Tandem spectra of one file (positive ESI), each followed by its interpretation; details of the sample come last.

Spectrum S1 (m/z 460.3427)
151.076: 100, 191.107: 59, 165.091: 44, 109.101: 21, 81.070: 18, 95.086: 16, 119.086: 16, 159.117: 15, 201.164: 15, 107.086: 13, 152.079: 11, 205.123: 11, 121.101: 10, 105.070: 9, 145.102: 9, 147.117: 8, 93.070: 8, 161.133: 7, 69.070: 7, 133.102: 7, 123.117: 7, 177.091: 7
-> The ion is C28H46NO4+. Estimated probability 1.00. Elutes at 5.5 min.
Fragment ions: m/z 205.123 C13H17O2+ | m/z 201.164 C15H21+ | m/z 191.107 C12H15O2+ | m/z 177.091 C11H13O2+ | m/z 165.091 C10H13O2+ | m/z 161.133 C12H17+ | m/z 159.117 C12H15+ | m/z 151.076 C9H11O2+ | m/z 147.117 C11H15+ | m/z 145.102 C11H13+ | m/z 133.102 C10H13+ | m/z 123.117 C9H15+ | m/z 121.101 C9H13+ | m/z 119.086 C9H11+ | m/z 109.101 C8H13+ | m/z 107.086 C8H11+ | m/z 105.070 C8H9+ | m/z 95.086 C7H11+ | m/z 93.070 C7H9+ | m/z 81.070 C6H9+ | m/z 69.070 C5H9+

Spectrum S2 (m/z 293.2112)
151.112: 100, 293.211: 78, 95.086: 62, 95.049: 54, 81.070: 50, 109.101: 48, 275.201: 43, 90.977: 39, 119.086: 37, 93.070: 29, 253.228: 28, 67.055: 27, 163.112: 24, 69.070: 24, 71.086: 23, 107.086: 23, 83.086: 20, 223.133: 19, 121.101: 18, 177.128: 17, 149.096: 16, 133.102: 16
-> The ion is C18H29O3+. Estimated probability 1.00. Elutes at 5.2 min.
Fragment ions: m/z 293.211 C18H29O3+ (precursor) | m/z 275.201 C18H27O2+ | m/z 223.133 C13H19O3+ | m/z 177.128 C12H17O+ | m/z 163.112 C11H15O+ | m/z 151.112 C10H15O+ | m/z 149.096 C10H13O+ | m/z 133.102 C10H13+ | m/z 121.101 C9H13+ | m/z 119.086 C9H11+ | m/z 109.101 C8H13+ | m/z 107.086 C8H11+ | m/z 95.086 C7H11+ | m/z 95.049 C6H7O+ | m/z 93.070 C7H9+ | m/z 83.086 C6H11+ | m/z 81.070 C6H9+ | m/z 71.086 C5H11+ | m/z 69.070 C5H9+ | m/z 67.055 C5H7+

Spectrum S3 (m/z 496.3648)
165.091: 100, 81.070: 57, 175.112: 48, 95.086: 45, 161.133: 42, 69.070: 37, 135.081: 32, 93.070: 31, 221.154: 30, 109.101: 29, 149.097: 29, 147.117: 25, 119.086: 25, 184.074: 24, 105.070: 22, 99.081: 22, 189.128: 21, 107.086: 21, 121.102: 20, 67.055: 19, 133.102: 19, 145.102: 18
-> Ion C28H50NO6+, likely [M+NH4]+ of C28H46O6; structure open. Estimated probability 0.93. Elutes at 5.2 min.
Fragment ions: m/z 221.154 C14H21O2+ | m/z 189.128 C13H17O+ | m/z 184.074 C9H12O4+• | m/z 175.112 C12H15O+ | m/z 165.091 C10H13O2+ | m/z 161.133 C12H17+ | m/z 149.097 C10H13O+ | m/z 147.117 C11H15+ | m/z 145.102 C11H13+ | m/z 135.081 C9H11O+ | m/z 133.102 C10H13+ | m/z 121.102 C9H13+ | m/z 119.086 C9H11+ | m/z 109.101 C8H13+ | m/z 107.086 C8H11+ | m/z 105.070 C8H9+ | m/z 99.081 C6H11O+ | m/z 95.086 C7H11+ | m/z 93.070 C7H9+ | m/z 81.070 C6H9+ | m/z 69.070 C5H9+ | m/z 67.055 C5H7+

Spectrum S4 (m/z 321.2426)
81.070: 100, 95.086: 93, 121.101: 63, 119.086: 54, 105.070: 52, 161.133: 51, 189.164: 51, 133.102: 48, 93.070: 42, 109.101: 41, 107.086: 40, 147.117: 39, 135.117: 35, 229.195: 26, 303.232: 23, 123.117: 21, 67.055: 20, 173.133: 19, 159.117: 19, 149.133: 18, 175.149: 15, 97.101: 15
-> Ion C20H33O3+, likely [M+H]+ of C20H32O3; structure open. Estimated probability 0.80. Elutes at 5.4 min.
Fragment ions: m/z 303.232 C20H31O2+ | m/z 229.195 C17H25+ | m/z 189.164 C14H21+ | m/z 175.149 C13H19+ | m/z 173.133 C13H17+ | m/z 161.133 C12H17+ | m/z 159.117 C12H15+ | m/z 149.133 C11H17+ | m/z 147.117 C11H15+ | m/z 135.117 C10H15+ | m/z 133.102 C10H13+ | m/z 123.117 C9H15+ | m/z 121.101 C9H13+ | m/z 119.086 C9H11+ | m/z 109.101 C8H13+ | m/z 107.086 C8H11+ | m/z 105.070 C8H9+ | m/z 97.101 C7H13+ | m/z 95.086 C7H11+ | m/z 93.070 C7H9+ | m/z 81.070 C6H9+ | m/z 67.055 C5H7+

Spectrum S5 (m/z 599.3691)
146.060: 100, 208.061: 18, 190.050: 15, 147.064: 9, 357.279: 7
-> Not annotated. Elutes at 5.3 min.

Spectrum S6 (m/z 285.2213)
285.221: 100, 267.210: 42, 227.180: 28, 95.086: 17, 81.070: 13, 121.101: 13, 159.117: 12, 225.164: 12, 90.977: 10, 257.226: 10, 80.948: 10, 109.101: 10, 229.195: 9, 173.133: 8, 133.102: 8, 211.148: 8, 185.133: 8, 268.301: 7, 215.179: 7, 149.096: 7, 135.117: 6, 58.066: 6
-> The ion is C20H29O+. Estimated probability 1.00. Elutes at 5.4 min.
Fragment ions: m/z 285.221 C20H29O+ (precursor) | m/z 267.210 C20H27+ | m/z 257.226 C19H29+ | m/z 229.195 C17H25+ | m/z 227.180 C17H23+ | m/z 225.164 C17H21+ | m/z 215.179 C16H23+ | m/z 211.148 C16H19+ | m/z 185.133 C14H17+ | m/z 173.133 C13H17+ | m/z 159.117 C12H15+ | m/z 149.096 C10H13O+ | m/z 135.117 C10H15+ | m/z 133.102 C10H13+ | m/z 121.101 C9H13+ | m/z 109.101 C8H13+ | m/z 95.086 C7H11+ | m/z 81.070 C6H9+

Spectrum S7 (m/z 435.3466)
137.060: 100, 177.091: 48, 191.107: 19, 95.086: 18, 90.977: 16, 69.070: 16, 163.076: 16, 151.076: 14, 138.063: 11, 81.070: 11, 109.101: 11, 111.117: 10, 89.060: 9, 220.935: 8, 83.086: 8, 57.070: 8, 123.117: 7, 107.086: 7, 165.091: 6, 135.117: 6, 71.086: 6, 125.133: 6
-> Ion C27H47O4+, likely [M+H]+ of C27H46O4; structure open. Estimated probability 0.92. Elutes at 5.5 min.
Candidates for C27H46O4 [M+H]+, with the chance of each: Cc1cc(O)cc2c1OC(C)(CCCC(C)CCCC(C)CCCC(CO)CO)CC2: 0.07 | Cc1cc(O)cc2c1OC(C)(CCCC(C)CCCC(C)CCC(O)C(C)(C)O)CC2 (in silico): 0.04 | none of these: 0.89
Fragment ions: m/z 191.107 C12H15O2+ | m/z 177.091 C11H13O2+ | m/z 165.091 C10H13O2+ | m/z 163.076 C10H11O2+ | m/z 151.076 C9H11O2+ | m/z 137.060 C8H9O2+ | m/z 135.117 C10H15+ | m/z 125.133 C9H17+ | m/z 123.117 C9H15+ | m/z 111.117 C8H15+ | m/z 109.101 C8H13+ | m/z 107.086 C8H11+ | m/z 95.086 C7H11+ | m/z 83.086 C6H11+ | m/z 81.070 C6H9+ | m/z 71.086 C5H11+ | m/z 69.070 C5H9+ | m/z 57.070 C4H9+

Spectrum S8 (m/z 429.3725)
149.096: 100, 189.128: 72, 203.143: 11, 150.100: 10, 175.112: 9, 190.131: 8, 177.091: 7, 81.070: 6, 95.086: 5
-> The ion is C29H49O2+. Estimated probability 1.00. Elutes at 5.3 min.
Fragment ions: m/z 203.143 C14H19O+ | m/z 189.128 C13H17O+ | m/z 177.091 C11H13O2+ | m/z 175.112 C12H15O+ | m/z 149.096 C10H13O+ | m/z 95.086 C7H11+ | m/z 81.070 C6H9+

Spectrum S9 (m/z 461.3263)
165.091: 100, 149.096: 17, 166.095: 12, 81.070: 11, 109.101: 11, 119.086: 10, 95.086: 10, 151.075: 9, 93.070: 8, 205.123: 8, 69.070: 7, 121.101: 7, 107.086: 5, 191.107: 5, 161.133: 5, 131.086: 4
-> The ion is C28H45O5+. Estimated probability 0.97. Elutes at 5.2 min.
Fragment ions: m/z 205.123 C13H17O2+ | m/z 191.107 C12H15O2+ | m/z 165.091 C10H13O2+ | m/z 161.133 C12H17+ | m/z 151.075 C9H11O2+ | m/z 149.096 C10H13O+ | m/z 131.086 C10H11+ | m/z 121.101 C9H13+ | m/z 119.086 C9H11+ | m/z 109.101 C8H13+ | m/z 107.086 C8H11+ | m/z 95.086 C7H11+ | m/z 93.070 C7H9+ | m/z 81.070 C6H9+ | m/z 69.070 C5H9+

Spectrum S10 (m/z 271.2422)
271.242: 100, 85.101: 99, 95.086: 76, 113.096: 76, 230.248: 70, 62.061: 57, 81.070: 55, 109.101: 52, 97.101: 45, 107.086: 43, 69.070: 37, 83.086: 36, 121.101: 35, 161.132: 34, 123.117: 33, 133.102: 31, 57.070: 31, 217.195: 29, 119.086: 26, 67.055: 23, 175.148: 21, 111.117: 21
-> The ion is C20H31+. This ion alone may not settle the call. Estimated probability 0.98. Elutes at 5.5 min.
Fragment ions: m/z 271.242 C20H31+ (precursor) | m/z 217.195 C16H25+ | m/z 175.148 C13H19+ | m/z 161.132 C12H17+ | m/z 133.102 C10H13+ | m/z 123.117 C9H15+ | m/z 121.101 C9H13+ | m/z 119.086 C9H11+ | m/z 111.117 C8H15+ | m/z 109.101 C8H13+ | m/z 107.086 C8H11+ | m/z 97.101 C7H13+ | m/z 95.086 C7H11+ | m/z 85.101 C6H13+ | m/z 83.086 C6H11+ | m/z 81.070 C6H9+ | m/z 69.070 C5H9+ | m/z 67.055 C5H7+ | m/z 57.070 C4H9+

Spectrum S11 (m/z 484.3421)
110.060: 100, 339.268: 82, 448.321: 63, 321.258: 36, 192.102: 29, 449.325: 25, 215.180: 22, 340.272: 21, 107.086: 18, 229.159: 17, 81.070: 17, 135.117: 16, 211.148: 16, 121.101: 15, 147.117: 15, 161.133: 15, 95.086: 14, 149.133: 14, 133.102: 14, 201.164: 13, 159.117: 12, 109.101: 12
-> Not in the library, but it fragments like Phe-DCA (CC(CCC(=O)NC(Cc1ccccc1)C(=O)O)C1CCC2C3CCC4CC(O)CCC4(C)C3CC(O)C12C) offset by -56.0262 = -C3H4O. Likely C30H45NO4, observed as [M+H]+. The formula is firmer than the structure. Elutes at 5.5 min.
Fragment ions: m/z 448.321 C30H42NO2+ | m/z 339.268 C24H35O+ | m/z 321.258 C24H33+ | m/z 229.159 C16H21O+ | m/z 215.180 C16H23+ | m/z 211.148 C16H19+ | m/z 201.164 C15H21+ | m/z 192.102 C11H14NO2+ | m/z 161.133 C12H17+ | m/z 159.117 C12H15+ | m/z 149.133 C11H17+ | m/z 147.117 C11H15+ | m/z 135.117 C10H15+ | m/z 133.102 C10H13+ | m/z 121.101 C9H13+ | m/z 110.060 C6H8NO+ | m/z 109.101 C8H13+ | m/z 107.086 C8H11+ | m/z 95.086 C7H11+ | m/z 81.070 C6H9+

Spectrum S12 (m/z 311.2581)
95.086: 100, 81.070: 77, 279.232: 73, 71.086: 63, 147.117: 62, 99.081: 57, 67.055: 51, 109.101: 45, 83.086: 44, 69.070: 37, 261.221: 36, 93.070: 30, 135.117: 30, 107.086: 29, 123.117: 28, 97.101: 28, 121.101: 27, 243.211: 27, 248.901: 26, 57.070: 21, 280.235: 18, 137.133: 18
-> The ion is C19H35O3+. Estimated probability 1.00. Elutes at 5.5 min.
Fragment ions: m/z 279.232 C18H31O2+ | m/z 261.221 C18H29O+ | m/z 243.211 C18H27+ | m/z 147.117 C11H15+ | m/z 137.133 C10H17+ | m/z 135.117 C10H15+ | m/z 123.117 C9H15+ | m/z 121.101 C9H13+ | m/z 109.101 C8H13+ | m/z 107.086 C8H11+ | m/z 99.081 C6H11O+ | m/z 97.101 C7H13+ | m/z 95.086 C7H11+ | m/z 93.070 C7H9+ | m/z 83.086 C6H11+ | m/z 81.070 C6H9+ | m/z 71.086 C5H11+ | m/z 69.070 C5H9+ | m/z 67.055 C5H7+ | m/z 57.070 C4H9+

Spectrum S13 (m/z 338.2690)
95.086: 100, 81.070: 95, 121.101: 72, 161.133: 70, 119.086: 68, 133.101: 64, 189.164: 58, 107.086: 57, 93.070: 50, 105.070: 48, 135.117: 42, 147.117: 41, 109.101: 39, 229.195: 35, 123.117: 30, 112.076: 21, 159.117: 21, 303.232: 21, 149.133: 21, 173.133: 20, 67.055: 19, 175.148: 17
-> The ion is C20H36NO3+. Estimated probability 1.00. Elutes at 5.4 min.
Fragment ions: m/z 303.232 C20H31O2+ | m/z 229.195 C17H25+ | m/z 189.164 C14H21+ | m/z 175.148 C13H19+ | m/z 173.133 C13H17+ | m/z 161.133 C12H17+ | m/z 159.117 C12H15+ | m/z 149.133 C11H17+ | m/z 147.117 C11H15+ | m/z 135.117 C10H15+ | m/z 133.101 C10H13+ | m/z 123.117 C9H15+ | m/z 121.101 C9H13+ | m/z 119.086 C9H11+ | m/z 109.101 C8H13+ | m/z 107.086 C8H11+ | m/z 105.070 C8H9+ | m/z 95.086 C7H11+ | m/z 93.070 C7H9+ | m/z 81.070 C6H9+ | m/z 67.055 C5H7+

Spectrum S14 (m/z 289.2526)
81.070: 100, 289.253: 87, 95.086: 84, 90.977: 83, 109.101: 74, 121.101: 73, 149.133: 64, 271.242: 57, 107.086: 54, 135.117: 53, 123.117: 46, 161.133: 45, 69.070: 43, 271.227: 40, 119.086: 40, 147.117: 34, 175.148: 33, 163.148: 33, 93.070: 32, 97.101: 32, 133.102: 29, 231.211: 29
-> The ion is C20H33O+. Estimated probability 1.00. Elutes at 5.5 min.
Fragment ions: m/z 289.253 C20H33O+ (precursor) | m/z 271.242 C20H31+ | m/z 231.211 C17H27+ | m/z 175.148 C13H19+ | m/z 163.148 C12H19+ | m/z 161.133 C12H17+ | m/z 149.133 C11H17+ | m/z 147.117 C11H15+ | m/z 135.117 C10H15+ | m/z 133.102 C10H13+ | m/z 123.117 C9H15+ | m/z 121.101 C9H13+ | m/z 119.086 C9H11+ | m/z 109.101 C8H13+ | m/z 107.086 C8H11+ | m/z 97.101 C7H13+ | m/z 95.086 C7H11+ | m/z 93.070 C7H9+ | m/z 81.070 C6H9+ | m/z 69.070 C5H9+

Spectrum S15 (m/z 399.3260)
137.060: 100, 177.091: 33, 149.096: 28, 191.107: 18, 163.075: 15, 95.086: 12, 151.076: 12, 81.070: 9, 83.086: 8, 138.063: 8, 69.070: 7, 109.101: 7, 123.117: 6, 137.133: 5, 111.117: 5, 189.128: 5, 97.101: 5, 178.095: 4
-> Ion C27H43O2+, likely [M+H]+ of C27H42O2; structure open. Estimated probability 0.73. Elutes at 5.5 min.
Candidates for C27H42O2 [M+H]+, with the chance of each: CC(C)=CCCC(C)=CCCC(C)CCCC1(C)CCc2cc(O)cc(C)c2O1: 0.30 | none of these: 0.70
Fragment ions: m/z 191.107 C12H15O2+ | m/z 189.128 C13H17O+ | m/z 177.091 C11H13O2+ | m/z 163.075 C10H11O2+ | m/z 151.076 C9H11O2+ | m/z 149.096 C10H13O+ | m/z 137.133 C10H17+ | m/z 137.060 C8H9O2+ | m/z 123.117 C9H15+ | m/z 111.117 C8H15+ | m/z 109.101 C8H13+ | m/z 97.101 C7H13+ | m/z 95.086 C7H11+ | m/z 83.086 C6H11+ | m/z 81.070 C6H9+ | m/z 69.070 C5H9+

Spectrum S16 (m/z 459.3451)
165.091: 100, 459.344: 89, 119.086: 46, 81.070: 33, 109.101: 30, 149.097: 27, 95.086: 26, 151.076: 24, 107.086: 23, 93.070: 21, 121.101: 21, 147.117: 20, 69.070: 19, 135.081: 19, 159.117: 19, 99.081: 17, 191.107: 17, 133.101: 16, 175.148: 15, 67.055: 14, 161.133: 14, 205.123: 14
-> Not annotated. Elutes at 5.1 min.

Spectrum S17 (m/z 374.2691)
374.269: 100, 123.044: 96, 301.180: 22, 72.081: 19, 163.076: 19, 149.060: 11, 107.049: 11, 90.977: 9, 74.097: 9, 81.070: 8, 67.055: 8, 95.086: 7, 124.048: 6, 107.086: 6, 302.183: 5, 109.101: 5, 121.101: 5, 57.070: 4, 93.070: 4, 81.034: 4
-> Ion C23H36NO3+, likely [M+H]+ of C23H35NO3; structure open. Estimated probability 0.96. Elutes at 5.4 min.
Candidates for C23H35NO3 [M+H]+, with the chance of each: CC(C)CNC(=O)C=CC=CCCCCCCCCc1ccc(O)c(O)c1 (in silico): 0.20 | none of these: 0.80
Fragment ions: m/z 374.269 C23H36NO3+ (precursor) | m/z 301.180 C19H25O3+ | m/z 163.076 C10H11O2+ | m/z 149.060 C9H9O2+ | m/z 123.044 C7H7O2+ | m/z 121.101 C9H13+ | m/z 109.101 C8H13+ | m/z 107.086 C8H11+ | m/z 107.049 C7H7O+ | m/z 95.086 C7H11+ | m/z 93.070 C7H9+ | m/z 81.070 C6H9+ | m/z 81.034 C5H5O+ | m/z 74.097 C4H12N+ | m/z 72.081 C4H10N+ | m/z 67.055 C5H7+ | m/z 57.070 C4H9+

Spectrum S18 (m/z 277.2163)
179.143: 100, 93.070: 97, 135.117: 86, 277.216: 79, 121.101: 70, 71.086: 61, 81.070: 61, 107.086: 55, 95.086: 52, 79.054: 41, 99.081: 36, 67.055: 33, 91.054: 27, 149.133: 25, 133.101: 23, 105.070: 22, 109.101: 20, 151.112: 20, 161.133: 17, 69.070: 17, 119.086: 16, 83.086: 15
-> The ion is C18H29O2+. Estimated probability 1.00. Elutes at 5.6 min.
Fragment ions: m/z 277.216 C18H29O2+ (precursor) | m/z 179.143 C12H19O+ | m/z 161.133 C12H17+ | m/z 151.112 C10H15O+ | m/z 149.133 C11H17+ | m/z 135.117 C10H15+ | m/z 133.101 C10H13+ | m/z 121.101 C9H13+ | m/z 119.086 C9H11+ | m/z 109.101 C8H13+ | m/z 107.086 C8H11+ | m/z 105.070 C8H9+ | m/z 99.081 C6H11O+ | m/z 95.086 C7H11+ | m/z 93.070 C7H9+ | m/z 91.054 C7H7+ | m/z 83.086 C6H11+ | m/z 81.070 C6H9+ | m/z 79.054 C6H7+ | m/z 71.086 C5H11+ | m/z 69.070 C5H9+ | m/z 67.055 C5H7+

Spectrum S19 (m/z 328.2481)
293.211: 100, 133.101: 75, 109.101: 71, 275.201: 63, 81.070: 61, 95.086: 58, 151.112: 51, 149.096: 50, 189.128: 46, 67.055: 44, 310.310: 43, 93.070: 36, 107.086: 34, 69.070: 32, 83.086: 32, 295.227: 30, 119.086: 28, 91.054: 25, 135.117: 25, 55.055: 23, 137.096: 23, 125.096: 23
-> Ion C18H34NO4+, likely [M+NH4]+ of C18H30O4; structure open. Estimated probability 0.95. Elutes at 5.3 min.
Fragment ions: m/z 293.211 C18H29O3+ | m/z 275.201 C18H27O2+ | m/z 151.112 C10H15O+ | m/z 149.096 C10H13O+ | m/z 137.096 C9H13O+ | m/z 135.117 C10H15+ | m/z 133.101 C10H13+ | m/z 125.096 C8H13O+ | m/z 119.086 C9H11+ | m/z 109.101 C8H13+ | m/z 107.086 C8H11+ | m/z 95.086 C7H11+ | m/z 93.070 C7H9+ | m/z 91.054 C7H7+ | m/z 83.086 C6H11+ | m/z 81.070 C6H9+ | m/z 69.070 C5H9+ | m/z 67.055 C5H7+ | m/z 55.055 C4H7+

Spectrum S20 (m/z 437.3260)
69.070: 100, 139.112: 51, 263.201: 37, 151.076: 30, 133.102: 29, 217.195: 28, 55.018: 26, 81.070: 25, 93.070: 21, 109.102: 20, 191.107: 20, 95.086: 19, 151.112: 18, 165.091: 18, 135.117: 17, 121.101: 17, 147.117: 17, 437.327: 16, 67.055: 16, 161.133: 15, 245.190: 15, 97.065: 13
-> Tentative composition C26H45O5+. Estimated probability 0.81. Elutes at 5.2 min.
Fragment ions: m/z 437.327 C26H45O5+ (precursor) | m/z 263.201 C17H27O2+ | m/z 245.190 C17H25O+ | m/z 217.195 C16H25+ | m/z 191.107 C12H15O2+ | m/z 165.091 C10H13O2+ | m/z 161.133 C12H17+ | m/z 151.112 C10H15O+ | m/z 151.076 C9H11O2+ | m/z 147.117 C11H15+ | m/z 139.112 C9H15O+ | m/z 135.117 C10H15+ | m/z 133.102 C10H13+ | m/z 121.101 C9H13+ | m/z 109.102 C8H13+ | m/z 97.065 C6H9O+ | m/z 95.086 C7H11+ | m/z 93.070 C7H9+ | m/z 81.070 C6H9+ | m/z 69.070 C5H9+ | m/z 67.055 C5H7+ | m/z 55.018 C3H3O+

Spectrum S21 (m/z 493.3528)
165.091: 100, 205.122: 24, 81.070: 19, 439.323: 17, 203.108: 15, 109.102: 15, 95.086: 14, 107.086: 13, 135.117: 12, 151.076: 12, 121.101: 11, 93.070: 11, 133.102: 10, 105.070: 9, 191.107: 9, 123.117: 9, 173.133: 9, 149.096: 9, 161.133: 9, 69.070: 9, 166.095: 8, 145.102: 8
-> The ion is C29H49O6+. Class: Prenol lipids. Estimated probability 0.98. Elutes at 5.4 min.
Fragment ions: m/z 439.323 C29H43O3+ | m/z 205.122 C13H17O2+ | m/z 203.108 C13H15O2+ | m/z 191.107 C12H15O2+ | m/z 173.133 C13H17+ | m/z 165.091 C10H13O2+ | m/z 161.133 C12H17+ | m/z 151.076 C9H11O2+ | m/z 149.096 C10H13O+ | m/z 145.102 C11H13+ | m/z 135.117 C10H15+ | m/z 133.102 C10H13+ | m/z 123.117 C9H15+ | m/z 121.101 C9H13+ | m/z 109.102 C8H13+ | m/z 107.086 C8H11+ | m/z 105.070 C8H9+ | m/z 95.086 C7H11+ | m/z 93.070 C7H9+ | m/z 81.070 C6H9+ | m/z 69.070 C5H9+

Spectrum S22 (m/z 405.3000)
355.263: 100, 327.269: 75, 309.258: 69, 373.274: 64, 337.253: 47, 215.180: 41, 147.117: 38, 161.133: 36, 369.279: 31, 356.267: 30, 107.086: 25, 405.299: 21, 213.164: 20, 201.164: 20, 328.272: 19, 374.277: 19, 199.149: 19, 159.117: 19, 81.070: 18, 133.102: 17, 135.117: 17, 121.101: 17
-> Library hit: methyl (3alpha)-3-hydroxy-12-oxocholan-24-oate; C25H40O4; [M+H]+; C1(=O)CC2C(CCC3CC(O)CCC32C)C2CCC(C(C)CCC(=O)OC)C12C. Elutes at 5.4 min.
Fragment ions: m/z 405.299 C25H41O4+ (precursor) | m/z 373.274 C24H37O3+ | m/z 369.279 C25H37O2+ | m/z 355.263 C24H35O2+ | m/z 337.253 C24H33O+ | m/z 327.269 C23H35O+ | m/z 309.258 C23H33+ | m/z 215.180 C16H23+ | m/z 213.164 C16H21+ | m/z 201.164 C15H21+ | m/z 199.149 C15H19+ | m/z 161.133 C12H17+ | m/z 159.117 C12H15+ | m/z 147.117 C11H15+ | m/z 135.117 C10H15+ | m/z 133.102 C10H13+ | m/z 121.101 C9H13+ | m/z 107.086 C8H11+ | m/z 81.070 C6H9+

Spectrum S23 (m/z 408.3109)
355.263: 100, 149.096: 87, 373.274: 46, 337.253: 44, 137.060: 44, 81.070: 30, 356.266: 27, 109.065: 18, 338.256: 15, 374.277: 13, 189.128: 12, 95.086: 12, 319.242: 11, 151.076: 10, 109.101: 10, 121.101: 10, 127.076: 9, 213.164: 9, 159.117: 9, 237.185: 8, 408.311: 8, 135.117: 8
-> Ion C24H42NO4+, likely [M+NH4]+ of C24H38O4; structure open. Estimated probability 0.93. Elutes at 5.2 min.
Candidates for C24H38O4 [M+NH4]+, with the chance of each: 3a,7k-chenodeoxy-cholic-acid, CC(CCC(=O)O)C1CCC2C3C(=O)CC4CC(O)CCC4(C)C3CCC12C: 0.23 | CC(CCC(=O)O)C1CCC2C3CC(=O)C4CC(O)CCC4(C)C3CCC12C: 0.10 | Apocholic acid, CC(CCC(=O)O)C1CCC2=C3CCC4CC(O)CCC4(C)C3CC(O)C21C: 0.09 | none of these: 0.58
Fragment ions: m/z 408.311 C24H42NO4+ (precursor) | m/z 373.274 C24H37O3+ | m/z 355.263 C24H35O2+ | m/z 337.253 C24H33O+ | m/z 319.242 C24H31+ | m/z 237.185 C15H25O2+ | m/z 213.164 C16H21+ | m/z 189.128 C13H17O+ | m/z 159.117 C12H15+ | m/z 151.076 C9H11O2+ | m/z 149.096 C10H13O+ | m/z 137.060 C8H9O2+ | m/z 135.117 C10H15+ | m/z 127.076 C7H11O2+ | m/z 121.101 C9H13+ | m/z 109.101 C8H13+ | m/z 109.065 C7H9O+ | m/z 95.086 C7H11+ | m/z 81.070 C6H9+

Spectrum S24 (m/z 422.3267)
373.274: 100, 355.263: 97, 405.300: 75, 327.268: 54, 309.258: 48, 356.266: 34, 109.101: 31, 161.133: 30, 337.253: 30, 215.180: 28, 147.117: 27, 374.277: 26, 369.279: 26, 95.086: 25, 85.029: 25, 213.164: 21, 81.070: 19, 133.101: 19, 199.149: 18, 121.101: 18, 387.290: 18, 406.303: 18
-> The ion is C25H44NO4+. Class: Steroids and steroid derivatives. Estimated probability 1.00. Elutes at 5.4 min.
Fragment ions: m/z 405.300 C25H41O4+ | m/z 387.290 C25H39O3+ | m/z 373.274 C24H37O3+ | m/z 369.279 C25H37O2+ | m/z 355.263 C24H35O2+ | m/z 337.253 C24H33O+ | m/z 327.268 C23H35O+ | m/z 309.258 C23H33+ | m/z 215.180 C16H23+ | m/z 213.164 C16H21+ | m/z 199.149 C15H19+ | m/z 161.133 C12H17+ | m/z 147.117 C11H15+ | m/z 133.101 C10H13+ | m/z 121.101 C9H13+ | m/z 109.101 C8H13+ | m/z 95.086 C7H11+ | m/z 85.029 C4H5O2+ | m/z 81.070 C6H9+

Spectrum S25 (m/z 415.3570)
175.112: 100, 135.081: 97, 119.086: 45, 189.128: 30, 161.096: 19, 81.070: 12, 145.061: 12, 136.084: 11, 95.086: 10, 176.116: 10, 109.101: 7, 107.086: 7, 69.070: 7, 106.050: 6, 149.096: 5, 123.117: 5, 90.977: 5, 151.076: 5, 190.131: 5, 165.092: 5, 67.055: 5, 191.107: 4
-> The ion is C28H47O2+. Estimated probability 0.98. Elutes at 5.2 min.
Fragment ions: m/z 191.107 C12H15O2+ | m/z 189.128 C13H17O+ | m/z 175.112 C12H15O+ | m/z 165.092 C10H13O2+ | m/z 161.096 C11H13O+ | m/z 151.076 C9H11O2+ | m/z 149.096 C10H13O+ | m/z 135.081 C9H11O+ | m/z 123.117 C9H15+ | m/z 119.086 C9H11+ | m/z 109.101 C8H13+ | m/z 107.086 C8H11+ | m/z 95.086 C7H11+ | m/z 81.070 C6H9+ | m/z 69.070 C5H9+ | m/z 67.055 C5H7+

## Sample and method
Organism or sample type: Homo sapiens
MS platform: Q Exactive
Study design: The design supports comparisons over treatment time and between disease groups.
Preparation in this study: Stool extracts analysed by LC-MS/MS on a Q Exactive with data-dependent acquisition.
Time: week 2
Clinical group: ulcerative colitis
Material: feces
Dataset: Untargeted Metabolomics Samples UCSD
Tags: untargeted metabolomics, LCMS
MassIVE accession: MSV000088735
